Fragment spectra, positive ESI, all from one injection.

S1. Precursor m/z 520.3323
459.280 : 100% [C20H43O11+ (loss of C2H7NO)]
415.255 : 71%
309.190 : 38%
353.218 : 37%
397.244 : 36%
485.298 : 35%
177.112 : 32% [C8H17O4+]
265.164 : 31% [C12H25O6+]
221.138 : 29% [C10H21O5+]
371.227 : 21% [C16H35O9+ (loss of C6H15NO3)]
283.177 : 17% [C15H25NO4+•]
197.047 : 13%
133.086 : 13% [C6H13O3+]
441.271 : 11%
327.201 : 9% [C14H31O8+ (loss of C8H19NO4)]
337.942 : 7%
175.097 : 6% [C8H15O4+]
207.787 : 6%
Interpretation: Composition C22H50NO12+; not identified further. Estimated probability 0.93. Observed at 3.6 min.

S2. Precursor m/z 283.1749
133.086 : 100% [C6H13O3+ from *CCOCCOCCO]
89.059 : 66% [C4H9O2+ from *CCOCCO]
177.112 : 58% [C8H17O4+ from *CCOCCOCCOCCO]
239.149 : 35% [C10H23O6+ (loss of C2H4O)]
195.122 : 22% [C8H19O5+ from *OCCOCCOCCOCCO]
109.995 : 15%
197.050 : 8%
221.137 : 6%
217.934 : 5%
221.065 : 5%
267.165 : 5%
92.045 : 5%
Interpretation: Hexaethylene glycol, C12H26O7, [M+H]+, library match (level 2). SMILES OCCOCCOCCOCCOCCOCCO. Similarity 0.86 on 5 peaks. Observed at 4.3 min.

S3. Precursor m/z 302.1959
202.107 : 100% [C9H16NO4+ (loss of C6H12O)]
102.091 : 64% [C5H12NO+]
123.117 : 31% [C9H15+ (loss of C6H13NO5)]
197.053 : 14%
109.996 : 11%
162.076 : 8% [C6H12NO4+ (loss of C9H16O)]
210.911 : 6%
129.155 : 5%
204.219 : 5%
192.177 : 5%
147.157 : 4%
Interpretation: Ion C15H28NO5+, likely [M+H]+ of C15H27NO5; structure open. Estimated probability 0.94. Observed at 4.3 min.
Possible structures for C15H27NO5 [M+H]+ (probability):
  CC1(C)CC(O)CC(C)(C)N1CCOC(=O)CCC(=O)O, p=0.30
  CC1(C)CC(OC(=O)CCC(=O)O)CC(C)(C)N1CCO, p=0.30
  other, p=0.40

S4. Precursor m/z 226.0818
180.077 : 100% [C8H10N3O2+ (loss of CH2O2)]
166.050 : 80% [C8H8NO3+ (loss of CH4N2O)]
110.071 : 12% [C5H8N3+ (loss of C4H4O4)]
109.998 : 11% [C3N3O2+ (loss of C6H12O2)]
197.040 : 10%
156.077 : 8% [C6H10N3O2+ (loss of C3H2O2)]
182.086 : 4%
94.874 : 4%
154.820 : 4%
208.039 : 4%
169.140 : 4%
110.148 : 3%
Interpretation: Ion C9H12N3O4+, likely [M+H]+ of C9H11N3O4; structure open. Estimated probability 0.98. Observed at 5.5 min.
Possible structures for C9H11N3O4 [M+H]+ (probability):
  3-(1H-imidazol-5-yl)-2-(2-oxopropanoylamino)propanoic acid, CC(=O)C(=O)NC(Cc1cnc[nH]1)C(=O)O (in silico), p=0.12
  O=CCC(=O)NC(Cc1cnc[nH]1)C(=O)O (in silico), p=0.05
  other, p=0.83

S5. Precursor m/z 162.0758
130.050 : 100% [C5H8NO3+ (loss of CH4O)]
116.070 : 58% [C5H10NO2+ (loss of CH2O2)]
84.044 : 11% [C4H6NO+ (loss of C2H6O3)]
110.000 : 8%
74.051 : 4%
156.094 : 4%
65.920 : 4%
95.916 : 4%
127.103 : 3%
58.075 : 3%
94.104 : 3%
81.917 : 3%
Interpretation: Ion C6H12NO4+, likely [M+H]+ of C6H11NO4; structure open. Estimated probability 0.99. Observed at 8.4 min.
Possible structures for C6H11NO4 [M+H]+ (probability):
  Glutamic acid gamma methyl ester, COC(=O)CCC(N)C(=O)O, p=0.32
  other, p=0.68

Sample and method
Source: Schizosaccharomyces pombe
Instrument: LTQ Orbitrap Classic (Thermo Scientific)
Run details: material: cell extract
Data set: MetaboLights MTBLS316 - GNPS Specific biomarkers for stochastic division patterns and starvation-induced quiescence under limited glucose levels in fission yeast
Repository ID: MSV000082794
